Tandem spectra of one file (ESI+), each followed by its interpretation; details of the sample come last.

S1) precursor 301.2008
301.201:100[C16H29O5+ (precursor)] 245.175:71[C13H25O4+ (C3H4O lost)] 163.148:54[C12H19+] 81.070:40[C6H9+] 95.085:35[C7H11+] 181.159:32[C12H21O+] 83.085:31[C6H11+] 237.185:28[C15H25O2+ (CH2O2 + H2O lost)] 121.101:27[C9H13+] 241.086:26 107.085:25[C8H11+] 97.101:24[C7H13+] 173.132:24[C13H17+] 93.070:21[C7H9+] 67.054:20[C5H7+] 261.116:20 109.101:19[C8H13+] 213.091:19 181.065:19 69.070:17[C5H9+] 57.034:16[C3H5O+] 97.065:16[C6H9O+]
What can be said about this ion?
Ion formula probably C16H29O5+. It comes off at 288 s.
Ranked candidates for C16H28O5 [M+H]+: 13-(oxiran-2-ylmethoxy)-13-oxotridecanoic acid, O=C(O)CCCCCCCCCCCC(=O)OCC1CO1: 0.08; 3-hydroxy-1,5-dioxacyclooctadecane-6,18-dione, O=C1CCCCCCCCCCCC(=O)OCC(O)CO1: 0.06; O=C1CCCCCCCCCCCC(=O)OC(CO)CO1 (in silico): 0.03; other: 0.83

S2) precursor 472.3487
59.049:100[C3H7O+] 89.060:67[C4H9O2+] 133.086:43[C6H13O3+] 115.112:20[C7H15O+] 177.112:20[C8H17O4+] 159.138:19[C9H19O2+] 103.075:18[C5H11O2+] 125.096:17[C8H13O+] 227.128:12[C12H19O4+] 87.044:12[C4H7O2+] 57.070:12[C4H9+] 97.101:11[C7H13+] 189.112:10[C9H17O4+] 73.065:8[C4H9O+] 107.085:8[C8H11+] 163.112:7[C11H15O+] 228.131:7 455.323:7[C22H47O9+ (NH3 lost)] 83.086:7[C6H11+] 341.217:7[C15H33O8+] 111.044:7[C6H7O2+] 101.060:6[C5H9O2+]
Identity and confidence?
Ion C22H50NO9+, likely [M+NH4]+ of C22H46O9; structure open. It comes off at 285 s.

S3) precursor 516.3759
59.049:100[C3H7O+] 89.060:76[C4H9O2+] 133.086:55[C6H13O3+] 103.075:21[C5H11O2+] 177.112:21[C8H17O4+] 159.138:20[C9H19O2+] 115.112:19[C7H15O+] 87.044:16[C4H7O2+] 57.070:11[C4H9+] 73.065:8[C4H9O+] 131.070:8[C6H11O3+] 117.091:8[C6H13O2+] 125.096:7[C8H13O+] 99.044:6[C5H7O2+] 107.086:6[C8H11+] 73.028:5[C3H5O2+] 101.060:5[C5H9O2+] 97.101:5[C7H13+] 81.070:5[C6H9+] 385.244:5[C17H37O9+] 147.101:5[C7H15O3+] 85.065:5[C5H9O+]
What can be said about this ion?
Ion C24H54NO10+, likely [M+NH4]+ of C24H50O10; structure open. Class: Organooxygen compounds. It comes off at 287 s.

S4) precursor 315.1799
125.096:100[C8H13O+] 315.181:98[C16H27O6+ (precursor)] 189.112:84[C9H17O4+] 71.049:81[C4H7O+] 97.101:76[C7H13+] 149.060:58[C9H9O2+] 83.085:25[C6H11+] 227.127:25[C12H19O4+ (C4H8O2 lost)] 107.085:20[C8H11+] 55.054:16[C4H7+] 171.101:11[C9H15O3+] 67.054:10[C5H7+] 81.070:9[C6H9+] 105.033:9[C7H5O+] 133.101:8[C10H13+] 135.080:8[C9H11O+] 153.091:8[C9H13O2+] 143.107:7[C8H15O2+] 187.133:7[C10H19O3+] 151.112:7[C10H15O+] 283.096:7 69.033:6[C4H5O+]
What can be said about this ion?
Ion formula probably C16H27O6+. It comes off at 281 s.

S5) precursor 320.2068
91.054:100[C7H7+] 157.122:83[C9H17O2+] 129.055:81[C6H9O3+] 139.112:80[C9H15O+] 111.044:70[C6H7O2+] 147.065:70[C6H11O4+] 101.060:54[C5H9O2+] 228.232:49 303.180:42[C15H27O6+ (NH3 lost)] 58.065:35 267.158:32[C15H23O4+ (2 H2O + NH3 lost)] 121.101:23[C9H13+] 81.070:22[C6H9+] 285.169:21[C15H25O5+ (H2O + NH3 lost)] 85.065:20[C5H9O+] 93.070:19[C7H9+] 95.086:17[C7H11+] 227.220:14 99.044:14[C5H7O2+] 301.179:13 107.085:13[C8H11+] 83.049:13[C5H7O+]
Identity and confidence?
Ion formula C15H30NO6+; adduct and structure open. It comes off at 284 s.

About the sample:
Source given for the study: built environment
Acquired on: Q Exactive
Preparation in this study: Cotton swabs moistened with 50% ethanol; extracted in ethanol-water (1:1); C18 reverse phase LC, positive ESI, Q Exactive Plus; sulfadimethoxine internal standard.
Setting: office building
Material: metal surface swab
Surface location: microwave handle
Method: C18 positive ESI Q Exactive Plus
Extract: 50% ethanol
Data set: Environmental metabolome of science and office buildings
